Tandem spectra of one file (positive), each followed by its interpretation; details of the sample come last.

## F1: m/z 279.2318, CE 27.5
55.055 23 C4H7+
57.071 12 C4H9+
67.055 97 C5H7+
69.071 24 C5H9+
79.055 33 C6H7+
81.071 100 C6H9+
83.086 17 C6H11+
85.029 31 C4H5O2+
91.055 17 C7H7+
93.070 32 C7H9+
95.086 93 C7H11+
97.065 12 C6H9O+
98.976 16
105.070 14 C8H9+
107.086 20 C8H11+
109.102 39 C8H13+
119.086 24 C9H11+
121.102 24 C9H13+
123.117 15 C9H15+
133.101 11 C10H13+
135.117 16 C10H15+
149.023 65
153.091 20 C9H13O2+
163.075 11
187.148 23
233.154 11
261.221 12 C18H29O+
279.232 35 precursor
Ion formula C18H31O2+; adduct and structure open. Likely class: Fatty Acyls.

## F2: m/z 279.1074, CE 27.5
55.055 6 C4H7+
56.966 8
57.071 17 C4H9+
67.055 19 C5H7+
69.034 10 C4H5O+
69.071 7 C5H9+
71.050 10 C4H7O+
75.045 5 C3H7O2+
79.055 8 C6H7+
81.071 20 C6H9+
85.029 45 C4H5O2+
91.055 6 C7H7+
93.071 9 C7H9+
95.086 20 C7H11+
97.029 9 C5H5O2+
98.976 22
107.086 7 C8H11+
109.102 8 C8H13+
115.039 11 C5H7O3+
116.986 12
121.102 5 C9H13+
128.986 6
129.055 10 C6H9O3+
149.023 100 C8H5O3+
158.996 7
177.007 14
189.007 8
233.106 9
Ion formula C11H19O8+; adduct and structure open.

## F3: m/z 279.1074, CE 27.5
55.055 9 C4H7+
57.071 15 C4H9+
67.055 21 C5H7+
69.034 12 C4H5O+
69.071 10 C5H9+
71.050 14 C4H7O+
73.029 8 C3H5O2+
79.055 12 C6H7+
81.071 30 C6H9+
83.050 10 C5H7O+
85.029 60 C4H5O2+
91.055 8 C7H7+
93.070 16 C7H9+
95.086 29 C7H11+
97.029 14 C5H5O2+
98.976 14
105.070 10 C8H9+
107.086 13 C8H11+
109.102 17 C8H13+
111.045 9 C6H7O2+
115.039 11 C5H7O3+
119.086 11 C9H11+
121.101 11 C9H13+
129.055 12 C6H9O3+
133.101 9 C10H13+
149.023 100 C8H5O3+
219.175 8
261.185 26
Ion formula C11H19O8+; adduct and structure open.

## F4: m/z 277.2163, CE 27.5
53.039 5 C4H5+
55.055 18 C4H7+
67.055 35 C5H7+
69.071 15 C5H9+
69.936 7
79.055 77 C6H7+
81.071 39 C6H9+
83.086 9 C6H11+
91.055 32 C7H7+
93.070 100 C7H9+
95.050 6 C6H7O+
95.086 28 C7H11+
97.101 3
105.070 15 C8H9+
107.086 53 C8H11+
109.102 17 C8H13+
119.086 12 C9H11+
121.101 45 C9H13+
131.086 5 C10H11+
133.101 14 C10H13+
135.117 60 C10H15+
147.117 6 C11H15+
149.133 26 C11H17+
159.117 3
161.132 5 C12H17+
163.148 7 C12H19+
259.206 4
277.216 64 precursor
Ion formula C18H29O2+; adduct and structure open. Likely class: Fatty Acyls.

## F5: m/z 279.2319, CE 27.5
55.055 21 C4H7+
67.055 100 C5H7+
69.071 26 C5H9+
79.055 26 C6H7+
81.071 100 C6H9+
83.086 14 C6H11+
91.055 15 C7H7+
93.070 32 C7H9+
95.086 85 C7H11+
97.065 8 C6H9O+
97.102 7 C7H13+
105.070 10 C8H9+
107.086 23 C8H11+
109.102 41 C8H13+
119.086 12 C9H11+
121.102 19 C9H13+
123.117 18 C9H15+
131.086 9 C10H11+
133.101 9 C10H13+
135.117 15 C10H15+
137.132 9 C10H17+
147.117 9 C11H15+
149.023 19
149.133 7 C11H17+
161.133 9 C12H17+
243.210 9
261.222 22 C18H29O+
279.232 60 precursor
Ion formula C18H31O2+; adduct and structure open. Likely class: Fatty Acyls.

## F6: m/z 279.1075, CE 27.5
55.055 8 C4H7+
57.034 14 C3H5O+
57.071 9 C4H9+
67.055 9 C5H7+
69.034 19 C4H5O+
69.071 7 C5H9+
71.050 19 C4H7O+
73.029 15 C3H5O2+
75.045 10 C3H7O2+
79.055 7 C6H7+
81.071 14 C6H9+
83.050 10 C5H7O+
85.029 100 C4H5O2+
91.055 4
93.070 8 C7H9+
95.086 9 C7H11+
97.029 22 C5H5O2+
107.086 5 C8H11+
109.102 7 C8H13+
111.045 8 C6H7O2+
115.039 23 C5H7O3+
119.086 4 C9H11+
121.102 6 C9H13+
129.055 19 C6H9O3+
139.039 5 C7H7O3+
147.065 11 C6H11O4+
149.023 57 C8H5O3+
225.075 4 C11H13O5+
Ion formula C11H19O8+; adduct and structure open.

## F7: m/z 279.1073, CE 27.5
55.055 6 C4H7+
57.034 17 C3H5O+
57.071 4 C4H9+
61.029 4 C2H5O2+
67.055 5 C5H7+
69.034 18 C4H5O+
69.071 5 C5H9+
70.980 6
71.014 5 C3H3O2+
71.050 21 C4H7O+
73.029 15 C3H5O2+
75.045 13 C3H7O2+
81.034 3
81.071 10 C6H9+
83.050 9 C5H7O+
85.029 100 C4H5O2+
95.086 8 C7H11+
97.029 21 C5H5O2+
105.070 3
109.102 3
111.044 7 C6H7O2+
115.039 17 C5H7O3+
129.055 23 C6H9O3+
139.039 5 C7H7O3+
147.065 11 C6H11O4+
149.023 20 C8H5O3+
171.064 4
200.171 3
Ion formula C11H19O8+; adduct and structure open. Likely class: Organooxygen compounds.
Structure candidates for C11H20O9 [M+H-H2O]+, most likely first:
CC1OC(OC2C(O)OCC(O)C2O)C(O)C(O)C1O: 0.10
other: 0.90

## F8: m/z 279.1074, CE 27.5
55.055 7 C4H7+
57.034 16 C3H5O+
57.071 6 C4H9+
67.055 10 C5H7+
69.034 23 C4H5O+
69.071 10 C5H9+
71.050 22 C4H7O+
73.029 16 C3H5O2+
75.045 11 C3H7O2+
79.055 4
81.071 18 C6H9+
83.050 9 C5H7O+
85.029 100 C4H5O2+
85.065 4 C5H9O+
87.045 4
91.055 5 C7H7+
93.070 6 C7H9+
95.086 14 C7H11+
97.029 21 C5H5O2+
107.086 5 C8H11+
109.029 4
109.102 10 C8H13+
111.044 5 C6H7O2+
115.039 18 C5H7O3+
129.055 20 C6H9O3+
139.039 7 C7H7O3+
147.065 16 C6H11O4+
149.024 30 C8H5O3+
Ion formula C11H19O8+; adduct and structure open. Likely class: Organooxygen compounds.
Structure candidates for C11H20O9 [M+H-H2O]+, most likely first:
CC1OC(OC2C(O)OCC(O)C2O)C(O)C(O)C1O: 0.10
other: 0.90

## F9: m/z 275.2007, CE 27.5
55.055 13 C4H7+
67.055 15 C5H7+
69.071 9 C5H9+
79.055 17 C6H7+
81.071 20 C6H9+
83.086 5 C6H11+
91.055 38 C7H7+
93.070 17 C7H9+
95.086 11 C7H11+
105.070 56 C8H9+
107.086 13 C8H11+
109.102 6 C8H13+
117.070 9 C9H9+
119.086 30 C9H11+
121.004 5
121.101 6 C9H13+
131.086 14 C10H11+
133.101 39 C10H13+
145.101 15 C11H13+
147.117 24 C11H15+
149.096 5 C10H13O+
159.117 10 C12H15+
161.132 5 C12H17+
167.997 4
173.132 4
217.026 5
257.190 9 C18H25O+
275.201 100 precursor
Ion formula C18H27O2+; adduct and structure open. Likely class: Fatty Acyls.

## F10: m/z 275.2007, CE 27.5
55.055 11 C4H7+
67.055 18 C5H7+
69.071 10 C5H9+
79.055 19 C6H7+
81.071 18 C6H9+
83.050 5 C5H7O+
83.086 5 C6H11+
91.055 34 C7H7+
93.071 17 C7H9+
95.050 5 C6H7O+
95.086 14 C7H11+
105.070 48 C8H9+
107.086 14 C8H11+
109.102 6 C8H13+
117.070 11 C9H9+
119.086 30 C9H11+
121.101 8 C9H13+
131.086 14 C10H11+
133.101 27 C10H13+
135.117 5 C10H15+
145.101 14 C11H13+
147.117 19 C11H15+
159.117 10 C12H15+
161.133 6 C12H17+
173.132 6 C13H17+
229.195 7 C17H25+
257.190 8 C18H25O+
275.201 100 precursor
Ion formula C18H27O2+; adduct and structure open. Likely class: Fatty Acyls.

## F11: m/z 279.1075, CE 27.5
56.966 5
57.071 15 C4H9+
65.039 5 C5H5+
69.034 17 C4H5O+
71.050 19 C4H7O+
81.034 9 C5H5O+
85.029 32 C4H5O2+
89.060 69 C4H9O2+
93.034 7 C6H5O+
95.050 6 C6H7O+
95.086 11 C7H11+
97.029 10 C5H5O2+
98.976 16
99.045 5 C5H7O2+
105.034 9 C7H5O+
109.029 8 C6H5O2+
111.044 7 C6H7O2+
116.986 9
119.086 5 C9H11+
121.029 15 C7H5O2+
127.039 16 C6H7O3+
139.039 9 C7H7O3+
145.050 6 C6H9O4+
149.023 100 C8H5O3+
158.997 7
177.007 10
199.112 6
215.107 4
Ion C11H19O8+, likely [M+H]+ of C11H18O8; structure open.

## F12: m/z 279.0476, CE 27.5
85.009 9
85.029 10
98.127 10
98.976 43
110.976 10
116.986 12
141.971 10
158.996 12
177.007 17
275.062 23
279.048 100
Not annotated.

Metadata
Source given for the study: Ilex latifolia
Instrument: Q Exactive
Project: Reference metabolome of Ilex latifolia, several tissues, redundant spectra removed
